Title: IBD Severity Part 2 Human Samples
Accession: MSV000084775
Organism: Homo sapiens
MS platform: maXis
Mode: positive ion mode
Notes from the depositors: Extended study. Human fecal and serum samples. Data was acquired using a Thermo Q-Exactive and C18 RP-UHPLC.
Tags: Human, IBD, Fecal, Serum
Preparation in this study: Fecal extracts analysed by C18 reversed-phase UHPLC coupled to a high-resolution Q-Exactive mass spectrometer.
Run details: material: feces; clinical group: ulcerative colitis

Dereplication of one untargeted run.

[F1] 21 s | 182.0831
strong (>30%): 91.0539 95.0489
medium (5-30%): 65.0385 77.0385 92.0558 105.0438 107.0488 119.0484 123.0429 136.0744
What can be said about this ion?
Ion formula C9H12NO3+; adduct and structure open. Class: Carboxylic acids and derivatives.
Peak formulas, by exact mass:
65.0385 = C5H5+
77.0385 = C6H5+
91.0539 = C7H7+ loss of C2H5NO3
95.0489 = C6H7O+ loss of C3H5NO2
107.0488 = C7H7O+ loss of C2H5NO2
119.0484 = C8H7O+ loss of CH5NO2
123.0429 = C7H7O2+ loss of C2H5NO
136.0744 = C8H10NO+ loss of CH2O2

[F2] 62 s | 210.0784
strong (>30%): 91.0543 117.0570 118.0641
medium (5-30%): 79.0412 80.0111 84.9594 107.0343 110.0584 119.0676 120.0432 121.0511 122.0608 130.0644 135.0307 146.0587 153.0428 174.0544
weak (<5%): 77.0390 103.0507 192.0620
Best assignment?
C10H12NO4+; most likely C10H11NO4 as [M+H]+. No structure assigned.
Peak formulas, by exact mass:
77.0390 = C6H5+
80.0111 = C4H2NO+
91.0543 = C7H7+
107.0343 = C3H7O4+
110.0584 = C6H8NO+
118.0641 = C8H8N+ loss of C2H4O4
120.0432 = C7H6NO+ loss of C3H6O3
122.0608 = C7H8NO+ loss of C3H4O3
130.0644 = C9H8N+ loss of CH4O4
146.0587 = C9H8NO+ loss of CH2O2 + H2O
174.0544 = C10H8NO2+ loss of 2 H2O

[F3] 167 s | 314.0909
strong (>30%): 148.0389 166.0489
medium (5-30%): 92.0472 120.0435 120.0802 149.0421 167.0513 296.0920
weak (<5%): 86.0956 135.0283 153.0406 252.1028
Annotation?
C13H16NO8+; most likely C13H15NO8 as [M+H]+. No structure assigned.
Peak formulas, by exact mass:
86.0956 = C5H12N+
92.0472 = C6H6N+
120.0435 = C7H6NO+
120.0802 = C8H10N+
135.0283 = C4H7O5+
148.0389 = C8H6NO2+
166.0489 = C8H8NO3+

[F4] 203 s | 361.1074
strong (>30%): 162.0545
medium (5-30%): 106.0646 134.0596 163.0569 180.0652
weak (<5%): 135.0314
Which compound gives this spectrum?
C17H17N2O7+; most likely C17H16N2O7 as [M+H]+. No structure assigned.
Peak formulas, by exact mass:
106.0646 = C7H8N+
134.0596 = C8H8NO+
162.0545 = C9H8NO2+
180.0652 = C9H10NO3+

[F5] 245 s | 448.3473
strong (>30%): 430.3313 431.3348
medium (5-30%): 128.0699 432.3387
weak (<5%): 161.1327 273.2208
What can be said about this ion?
Ion formula C27H46NO4+; adduct and structure open.
Peak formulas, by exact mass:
128.0699 = C6H10NO2+
161.1327 = C12H17+
273.2208 = C19H29O+
430.3313 = C27H44NO3+ loss of H2O

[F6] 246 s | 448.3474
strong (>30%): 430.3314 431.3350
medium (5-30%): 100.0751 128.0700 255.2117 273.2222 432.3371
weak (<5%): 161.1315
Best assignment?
Ion formula C27H46NO4+; adduct and structure open.
Peak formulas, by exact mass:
100.0751 = C5H10NO+
128.0700 = C6H10NO2+
161.1315 = C12H17+
255.2117 = C19H27+
273.2222 = C19H29O+
430.3314 = C27H44NO3+ loss of H2O

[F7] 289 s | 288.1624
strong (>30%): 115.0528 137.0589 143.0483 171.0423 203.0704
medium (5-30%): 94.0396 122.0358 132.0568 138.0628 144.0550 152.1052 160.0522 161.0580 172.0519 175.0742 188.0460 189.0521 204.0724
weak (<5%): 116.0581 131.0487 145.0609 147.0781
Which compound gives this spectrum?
Ion formula C17H22NO3+; adduct and structure open.
Peak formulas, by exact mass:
115.0528 = C9H7+
131.0487 = C9H7O+
137.0589 = C8H9O2+
143.0483 = C10H7O+
147.0781 = C10H11O+
152.1052 = C9H14NO+
161.0580 = C10H9O2+
171.0423 = C11H7O2+
175.0742 = C11H11O2+
203.0704 = C12H11O3+ loss of C5H11N

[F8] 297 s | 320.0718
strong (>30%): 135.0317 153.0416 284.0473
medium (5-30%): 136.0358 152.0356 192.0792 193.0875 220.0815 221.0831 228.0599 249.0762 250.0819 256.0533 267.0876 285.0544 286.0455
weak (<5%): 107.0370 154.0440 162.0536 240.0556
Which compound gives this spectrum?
C16H15ClNO4+; most likely C16H14ClNO4 as [M+H]+. No structure assigned.
Peak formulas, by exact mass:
162.0536 = C9H8NO2+
192.0792 = C14H10N+
240.0556 = C15H11ClN+ loss of CH4O4
256.0533 = C15H11ClNO+ loss of CH2O2 + H2O
284.0473 = C16H11ClNO2+ loss of 2 H2O

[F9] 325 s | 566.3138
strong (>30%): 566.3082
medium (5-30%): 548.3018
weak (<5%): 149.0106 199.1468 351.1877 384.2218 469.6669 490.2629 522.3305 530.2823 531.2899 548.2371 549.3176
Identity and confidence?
C31H45NNaO7+; most likely C31H45NO7 as [M+Na]+. No structure assigned. This ion alone may not settle the call.
Peak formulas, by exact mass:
351.1877 = C21H28NaO3+
548.3018 = C31H43NNaO6+ loss of H2O
566.3082 = C31H45NNaO7+ precursor

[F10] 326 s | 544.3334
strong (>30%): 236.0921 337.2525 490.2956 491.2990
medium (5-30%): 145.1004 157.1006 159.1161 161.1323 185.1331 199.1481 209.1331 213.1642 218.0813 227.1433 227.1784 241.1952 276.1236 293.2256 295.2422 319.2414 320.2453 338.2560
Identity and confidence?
C31H46NO7+; most likely C31H45NO7 as [M+H]+. No structure assigned. Class: Steroids and steroid derivatives.
Peak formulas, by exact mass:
145.1004 = C11H13+
157.1006 = C12H13+
159.1161 = C12H15+
161.1323 = C12H17+
185.1331 = C14H17+
199.1481 = C15H19+
209.1331 = C16H17+
213.1642 = C16H21+
218.0813 = C12H12NO3+
227.1433 = C16H19O+
227.1784 = C17H23+
236.0921 = C12H14NO4+
241.1952 = C18H25+
276.1236 = C15H18NO4+
293.2256 = C22H29+
295.2422 = C22H31+
319.2414 = C24H31+
337.2525 = C24H33O+
490.2956 = C31H40NO4+ loss of 3 H2O
Ranked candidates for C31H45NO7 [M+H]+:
0.19 CC(CCC(=O)Nc1ccc(O)c(C(=O)O)c1)C1CCC2C3C(O)CC4CC(O)CCC4(C)C3CC(O)C12C (in silico)
0.81 none of these

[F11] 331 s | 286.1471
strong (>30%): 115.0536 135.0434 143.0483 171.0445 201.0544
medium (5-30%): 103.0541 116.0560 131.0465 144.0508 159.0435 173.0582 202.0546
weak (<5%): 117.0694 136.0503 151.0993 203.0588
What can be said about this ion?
Ion formula C17H20NO3+; adduct and structure open.
Peak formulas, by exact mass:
103.0541 = C8H7+
115.0536 = C9H7+
117.0694 = C9H9+
135.0434 = C8H7O2+
143.0483 = C10H7O+
159.0435 = C10H7O2+
171.0445 = C11H7O2+
173.0582 = C11H9O2+
201.0544 = C12H9O3+ loss of C5H11N

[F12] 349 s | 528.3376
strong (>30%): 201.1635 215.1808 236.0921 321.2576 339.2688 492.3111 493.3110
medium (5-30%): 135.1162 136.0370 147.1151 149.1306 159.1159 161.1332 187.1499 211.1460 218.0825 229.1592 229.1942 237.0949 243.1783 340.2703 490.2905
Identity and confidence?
C31H46NO6+; most likely C31H45NO6 as [M+H]+. No structure assigned.
Peak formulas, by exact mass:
135.1162 = C10H15+
136.0370 = C7H6NO2+
147.1151 = C11H15+
149.1306 = C11H17+
159.1159 = C12H15+
161.1332 = C12H17+
201.1635 = C15H21+
211.1460 = C16H19+
215.1808 = C16H23+
218.0825 = C12H12NO3+
229.1592 = C16H21O+
229.1942 = C17H25+
236.0921 = C12H14NO4+
321.2576 = C24H33+
339.2688 = C24H35O+
492.3111 = C31H42NO4+ loss of 2 H2O
Ranked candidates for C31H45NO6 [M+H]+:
0.18 CC(CCC(=O)Nc1ccc(O)c(C(=O)O)c1)C1CCC2C3CCC4CC(O)CCC4(C)C3CC(O)C12C (in silico)
0.06 CC(CCC(=O)Nc1ccc(O)c(C(=O)O)c1)C1CCC2C3C(O)CC4CC(O)CCC4(C)C3CCC12C
0.76 none of these

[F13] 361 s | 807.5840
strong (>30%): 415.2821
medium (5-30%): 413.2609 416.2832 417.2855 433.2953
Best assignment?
Ion formula C48H80NaO8+; adduct and structure open.
Peak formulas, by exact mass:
413.2609 = C24H38NaO4+
Ranked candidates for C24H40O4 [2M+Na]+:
0.16 Deoxycholic acid, CC(CCC(=O)O)C1CCC2C3CCC4CC(O)CCC4(C)C3CC(O)C12C
0.11 ChenoDeoxyCholic acid, CC(CCC(=O)O)C1CCC2C3C(O)CC4CC(O)CCC4(C)C3CCC12C
0.07 Hyodeoxycholic acid, CC(CCC(=O)O)C1CCC2C3CC(O)C4CC(O)CCC4(C)C3CCC12C
0.04 CC(CCC(=O)O)C1CCC2C3CCC4CC(O)CCC4(C)C3C(O)CC12C
0.62 none of these

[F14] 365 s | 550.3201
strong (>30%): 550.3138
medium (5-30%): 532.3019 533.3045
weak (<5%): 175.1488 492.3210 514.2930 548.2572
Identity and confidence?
C31H45NNaO6+; most likely C31H45NO6 as [M+Na]+. No structure assigned.
Peak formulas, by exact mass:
175.1488 = C13H19+
532.3019 = C31H43NNaO5+ loss of H2O
550.3138 = C31H45NNaO6+ precursor
Ranked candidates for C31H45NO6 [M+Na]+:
0.14 CC(CCC(=O)Nc1ccc(O)c(C(=O)O)c1)C1CCC2C3CCC4CC(O)CCC4(C)C3CC(O)C12C (in silico)
0.10 CC(CCC(=O)Nc1ccc(O)c(C(=O)O)c1)C1CCC2C3C(O)CC4CC(O)CCC4(C)C3CCC12C
0.76 none of these

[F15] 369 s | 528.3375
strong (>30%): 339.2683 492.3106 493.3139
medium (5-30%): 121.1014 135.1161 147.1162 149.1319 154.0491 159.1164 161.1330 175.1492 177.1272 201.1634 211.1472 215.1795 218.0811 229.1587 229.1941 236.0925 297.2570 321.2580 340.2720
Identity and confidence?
C31H46NO6+; most likely C31H45NO6 as [M+H]+. No structure assigned. Class: Steroids and steroid derivatives.
Peak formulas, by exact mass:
121.1014 = C9H13+
135.1161 = C10H15+
147.1162 = C11H15+
149.1319 = C11H17+
154.0491 = C7H8NO3+
159.1164 = C12H15+
161.1330 = C12H17+
175.1492 = C13H19+
177.1272 = C12H17O+
201.1634 = C15H21+
211.1472 = C16H19+
215.1795 = C16H23+
218.0811 = C12H12NO3+
229.1587 = C16H21O+
229.1941 = C17H25+
236.0925 = C12H14NO4+
297.2570 = C22H33+
339.2683 = C24H35O+
492.3106 = C31H42NO4+ loss of 2 H2O
Ranked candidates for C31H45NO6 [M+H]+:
0.18 CC(CCC(=O)Nc1ccc(O)c(C(=O)O)c1)C1CCC2C3CCC4CC(O)CCC4(C)C3CC(O)C12C (in silico)
0.06 CC(CCC(=O)Nc1ccc(O)c(C(=O)O)c1)C1CCC2C3C(O)CC4CC(O)CCC4(C)C3CCC12C
0.76 none of these

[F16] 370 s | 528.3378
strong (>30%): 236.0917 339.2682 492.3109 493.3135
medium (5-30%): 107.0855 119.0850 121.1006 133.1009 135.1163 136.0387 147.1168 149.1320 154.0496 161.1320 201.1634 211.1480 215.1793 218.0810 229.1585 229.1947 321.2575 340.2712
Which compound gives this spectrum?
C31H46NO6+; most likely C31H45NO6 as [M+H]+. No structure assigned.
Peak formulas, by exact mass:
107.0855 = C8H11+
119.0850 = C9H11+
121.1006 = C9H13+
133.1009 = C10H13+
135.1163 = C10H15+
136.0387 = C7H6NO2+
147.1168 = C11H15+
149.1320 = C11H17+
154.0496 = C7H8NO3+
161.1320 = C12H17+
201.1634 = C15H21+
211.1480 = C16H19+
215.1793 = C16H23+
218.0810 = C12H12NO3+
229.1585 = C16H21O+
229.1947 = C17H25+
236.0917 = C12H14NO4+
321.2575 = C24H33+
339.2682 = C24H35O+
492.3109 = C31H42NO4+ loss of 2 H2O
Ranked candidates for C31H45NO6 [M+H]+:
0.18 CC(CCC(=O)Nc1ccc(O)c(C(=O)O)c1)C1CCC2C3CCC4CC(O)CCC4(C)C3CC(O)C12C (in silico)
0.06 CC(CCC(=O)Nc1ccc(O)c(C(=O)O)c1)C1CCC2C3C(O)CC4CC(O)CCC4(C)C3CCC12C
0.76 none of these

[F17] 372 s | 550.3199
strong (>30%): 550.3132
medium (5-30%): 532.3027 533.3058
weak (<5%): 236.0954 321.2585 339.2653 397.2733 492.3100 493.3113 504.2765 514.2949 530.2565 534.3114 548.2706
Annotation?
C31H45NNaO6+; most likely C31H45NO6 as [M+Na]+. No structure assigned.
Peak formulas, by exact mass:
532.3027 = C31H43NNaO5+ loss of H2O
550.3132 = C31H45NNaO6+ precursor
Ranked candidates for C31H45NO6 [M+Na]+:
0.15 CC(CCC(=O)Nc1ccc(O)c(C(=O)O)c1)C1CCC2C3CCC4CC(O)CCC4(C)C3CC(O)C12C (in silico)
0.05 CC(CCC(=O)Nc1ccc(O)c(C(=O)O)c1)C1CCC2C3C(O)CC4CC(O)CCC4(C)C3CCC12C
0.80 none of these

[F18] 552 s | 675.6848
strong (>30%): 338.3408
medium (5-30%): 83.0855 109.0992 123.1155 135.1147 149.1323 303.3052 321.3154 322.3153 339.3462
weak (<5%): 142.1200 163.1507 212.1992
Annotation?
Ion formula C44H87N2O2+; adduct and structure open.
Peak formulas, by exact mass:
83.0855 = C6H11+
109.0992 = C8H13+
123.1155 = C9H15+
135.1147 = C10H15+
142.1200 = C8H16NO+
149.1323 = C11H17+
212.1992 = C13H26NO+
303.3052 = C22H39+
321.3154 = C22H41O+
338.3408 = C22H44NO+
